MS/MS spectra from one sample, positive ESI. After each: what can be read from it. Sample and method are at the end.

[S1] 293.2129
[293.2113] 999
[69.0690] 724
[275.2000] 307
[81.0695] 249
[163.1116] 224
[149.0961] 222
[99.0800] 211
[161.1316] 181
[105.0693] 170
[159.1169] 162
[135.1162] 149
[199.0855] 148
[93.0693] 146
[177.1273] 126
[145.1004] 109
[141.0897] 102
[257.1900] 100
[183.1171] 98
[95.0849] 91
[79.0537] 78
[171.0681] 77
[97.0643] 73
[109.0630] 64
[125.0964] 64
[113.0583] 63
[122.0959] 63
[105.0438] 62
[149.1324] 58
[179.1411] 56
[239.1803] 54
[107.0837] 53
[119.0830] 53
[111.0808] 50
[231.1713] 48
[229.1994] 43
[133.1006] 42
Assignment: The ion is C18H29O3+. Confidence 1.00. tR 4.6 min.

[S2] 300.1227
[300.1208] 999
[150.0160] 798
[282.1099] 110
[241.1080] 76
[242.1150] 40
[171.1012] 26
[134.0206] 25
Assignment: C15H19NNaO4+; most likely C15H19NO4 as [M+Na]+. No structure assigned. Confidence 0.97. tR 4.5 min.

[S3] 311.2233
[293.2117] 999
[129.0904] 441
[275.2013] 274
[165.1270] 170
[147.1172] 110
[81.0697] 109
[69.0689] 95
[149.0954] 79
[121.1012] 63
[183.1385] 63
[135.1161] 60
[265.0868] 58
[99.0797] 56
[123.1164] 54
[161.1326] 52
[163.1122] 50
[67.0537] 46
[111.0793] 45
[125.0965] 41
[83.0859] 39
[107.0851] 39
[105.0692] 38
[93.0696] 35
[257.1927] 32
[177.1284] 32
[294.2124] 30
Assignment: The ion is C18H31O4+. Confidence 0.99. tR 4.8 min.

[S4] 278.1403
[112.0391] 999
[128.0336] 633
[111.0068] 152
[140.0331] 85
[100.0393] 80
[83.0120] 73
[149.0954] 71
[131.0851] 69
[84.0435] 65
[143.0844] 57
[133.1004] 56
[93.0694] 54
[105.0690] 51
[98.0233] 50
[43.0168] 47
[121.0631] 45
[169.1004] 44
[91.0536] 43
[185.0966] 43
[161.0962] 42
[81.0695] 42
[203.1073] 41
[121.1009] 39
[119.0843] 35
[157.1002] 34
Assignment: C15H20NO4+; most likely C15H19NO4 as [M+H]+. No structure assigned. Confidence 0.78. tR 4.5 min.

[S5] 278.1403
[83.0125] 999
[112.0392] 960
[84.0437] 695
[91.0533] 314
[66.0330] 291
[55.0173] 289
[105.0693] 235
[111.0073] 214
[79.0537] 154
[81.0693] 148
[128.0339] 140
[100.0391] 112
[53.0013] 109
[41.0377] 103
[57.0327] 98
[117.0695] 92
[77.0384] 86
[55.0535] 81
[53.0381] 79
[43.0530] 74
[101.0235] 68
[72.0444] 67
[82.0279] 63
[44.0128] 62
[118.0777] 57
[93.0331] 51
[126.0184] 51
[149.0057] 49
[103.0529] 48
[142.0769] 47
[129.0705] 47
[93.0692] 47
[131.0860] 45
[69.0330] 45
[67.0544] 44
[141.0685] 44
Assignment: C15H20NO4+; most likely C15H19NO4 as [M+H]+. No structure assigned. Confidence 0.93. tR 4.5 min.
Possible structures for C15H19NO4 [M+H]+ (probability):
  35% Pinthunamide, CC(=CC(=O)CC12C(=O)OC3(C)CCC1CC32)C(N)=O
  10% Inactone, CC1C=C(C(=O)CC2CC(=O)N=C(O)C2)C(=O)C(C)C1
  55% other

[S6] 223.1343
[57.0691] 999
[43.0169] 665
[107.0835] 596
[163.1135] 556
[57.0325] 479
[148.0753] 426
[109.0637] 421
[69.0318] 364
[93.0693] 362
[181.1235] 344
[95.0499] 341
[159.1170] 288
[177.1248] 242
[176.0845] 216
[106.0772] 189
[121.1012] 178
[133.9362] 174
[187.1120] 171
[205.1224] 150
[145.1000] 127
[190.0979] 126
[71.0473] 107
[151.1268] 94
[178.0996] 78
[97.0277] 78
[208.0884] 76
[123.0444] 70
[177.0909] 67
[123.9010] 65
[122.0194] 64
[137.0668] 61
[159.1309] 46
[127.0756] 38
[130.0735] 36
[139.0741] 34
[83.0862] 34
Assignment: The ion is C13H19O3+. Confidence 0.98. tR 4.6 min.

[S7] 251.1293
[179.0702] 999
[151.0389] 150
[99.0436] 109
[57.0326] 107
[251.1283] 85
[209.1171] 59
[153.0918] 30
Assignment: C14H19O4+; most likely C14H18O4 as [M+H]+. No structure assigned. Confidence 0.83. tR 4.6 min.

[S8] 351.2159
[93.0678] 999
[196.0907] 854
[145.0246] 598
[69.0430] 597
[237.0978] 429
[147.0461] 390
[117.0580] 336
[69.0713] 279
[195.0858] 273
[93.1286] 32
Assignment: No confident match or formula. tR 4.7 min.

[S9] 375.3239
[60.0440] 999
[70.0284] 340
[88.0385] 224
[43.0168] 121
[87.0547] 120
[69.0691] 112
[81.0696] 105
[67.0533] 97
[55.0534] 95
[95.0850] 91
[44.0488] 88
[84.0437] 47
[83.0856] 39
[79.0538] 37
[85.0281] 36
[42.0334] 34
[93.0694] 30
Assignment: C20H43N2O4+; most likely C20H42N2O4 as [M+H]+. No structure assigned. Confidence 0.93. tR 4.8 min.

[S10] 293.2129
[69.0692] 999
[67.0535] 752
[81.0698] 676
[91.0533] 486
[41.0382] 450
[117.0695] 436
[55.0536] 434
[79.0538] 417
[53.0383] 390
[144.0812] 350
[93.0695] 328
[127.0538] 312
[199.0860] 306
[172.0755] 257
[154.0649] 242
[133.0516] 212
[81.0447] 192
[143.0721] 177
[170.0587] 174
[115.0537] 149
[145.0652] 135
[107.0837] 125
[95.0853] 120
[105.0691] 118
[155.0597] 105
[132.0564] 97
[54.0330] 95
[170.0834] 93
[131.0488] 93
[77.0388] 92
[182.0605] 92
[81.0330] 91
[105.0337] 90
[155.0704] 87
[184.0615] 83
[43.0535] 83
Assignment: The ion is C18H29O3+. Confidence 0.99. tR 4.6 min.

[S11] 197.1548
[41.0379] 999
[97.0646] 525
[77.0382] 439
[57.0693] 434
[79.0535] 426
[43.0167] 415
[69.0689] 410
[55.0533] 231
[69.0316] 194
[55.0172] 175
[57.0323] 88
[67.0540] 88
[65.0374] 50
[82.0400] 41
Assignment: The ion is C12H21O2+. Confidence 0.99. tR 4.6 min.

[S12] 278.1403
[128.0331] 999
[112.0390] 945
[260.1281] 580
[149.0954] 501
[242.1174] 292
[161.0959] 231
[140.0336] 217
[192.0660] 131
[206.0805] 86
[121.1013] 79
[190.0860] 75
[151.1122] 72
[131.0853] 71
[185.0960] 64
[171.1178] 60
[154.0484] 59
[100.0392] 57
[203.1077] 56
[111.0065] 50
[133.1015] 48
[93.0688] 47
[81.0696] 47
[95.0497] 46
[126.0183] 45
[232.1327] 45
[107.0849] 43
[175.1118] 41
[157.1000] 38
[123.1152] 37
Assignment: C15H20NO4+; most likely C15H19NO4 as [M+H]+. No structure assigned. Confidence 0.78. tR 4.6 min.

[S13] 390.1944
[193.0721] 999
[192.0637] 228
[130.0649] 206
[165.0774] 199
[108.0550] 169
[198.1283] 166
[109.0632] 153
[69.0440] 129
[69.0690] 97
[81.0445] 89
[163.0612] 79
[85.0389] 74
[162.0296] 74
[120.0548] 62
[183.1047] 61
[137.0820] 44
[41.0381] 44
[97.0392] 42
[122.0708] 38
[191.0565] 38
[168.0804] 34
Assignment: Roquefortine C, C22H23N5O2, [M+H]+, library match (level 2). SMILES C=CC(C)(C)C12CC3C(=O)NC(=Cc4c[nH]cn4)C(=O)N3C1Nc1ccccc12 The isomer C=CC(C)(C)C12Cc3c(O)nc(Cc4c[nH]cn4)c(=O)n3C1Nc1ccccc12 fits about as well. tR 4.8 min.

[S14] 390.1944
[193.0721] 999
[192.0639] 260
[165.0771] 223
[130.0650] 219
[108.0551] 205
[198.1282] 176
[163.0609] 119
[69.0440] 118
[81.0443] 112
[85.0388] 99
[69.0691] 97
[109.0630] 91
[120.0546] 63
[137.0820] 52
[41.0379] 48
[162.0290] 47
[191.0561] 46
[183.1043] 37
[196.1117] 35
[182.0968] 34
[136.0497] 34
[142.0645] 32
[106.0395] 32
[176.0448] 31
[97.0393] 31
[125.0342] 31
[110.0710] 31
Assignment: Level 2: Roquefortine C | C22H23N5O2 | [M+H]+ | N12C(=O)C(=Cc3c[nH]cn3)NC(=O)C1CC1(C(C)(C)C=C)c3ccccc3NC21 Alternative with the same formula: C=CC(C)(C)C12Cc3c(O)nc(Cc4c[nH]cn4)c(=O)n3C1Nc1ccccc12. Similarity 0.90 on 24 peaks. tR 4.8 min.

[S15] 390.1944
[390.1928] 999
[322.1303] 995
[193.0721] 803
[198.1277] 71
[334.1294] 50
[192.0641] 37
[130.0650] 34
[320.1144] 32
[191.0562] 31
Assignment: Putatively Roquefortine C (C22H23N5O2, [M+H]+): C=CC(C)(C)C12CC3C(=O)NC(=Cc4c[nH]cn4)C(=O)N3C1Nc1ccccc12. tR 4.8 min.

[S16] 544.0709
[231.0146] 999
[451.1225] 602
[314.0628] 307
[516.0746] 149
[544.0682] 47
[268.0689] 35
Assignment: Not annotated. tR 4.8 min.

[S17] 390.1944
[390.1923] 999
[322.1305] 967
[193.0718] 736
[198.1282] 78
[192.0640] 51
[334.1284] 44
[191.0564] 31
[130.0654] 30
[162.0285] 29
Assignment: Level 2: Roquefortine C | C22H23N5O2 | [M+H]+ | C(=C1NC(=O)C2CC3(C(C)(C)C=C)c4ccccc4NC3N2C1=O)c1c[nH]cn1. tR 4.8 min.

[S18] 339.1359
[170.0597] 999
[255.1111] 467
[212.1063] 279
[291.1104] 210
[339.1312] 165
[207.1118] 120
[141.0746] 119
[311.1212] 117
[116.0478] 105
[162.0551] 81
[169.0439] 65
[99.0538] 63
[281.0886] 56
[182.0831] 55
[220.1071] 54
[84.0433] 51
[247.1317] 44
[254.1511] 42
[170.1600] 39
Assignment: The ion is C19H19N2O4+. Confidence 0.99. tR 4.7 min.

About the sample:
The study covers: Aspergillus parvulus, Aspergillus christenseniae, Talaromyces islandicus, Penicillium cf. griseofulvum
Mass spectrometer: 6545 Q-TOF LC/MS
Study: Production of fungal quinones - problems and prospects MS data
Tags: Penicillium, quinones, toluquinone, terreic acid, anthraquinones
Repository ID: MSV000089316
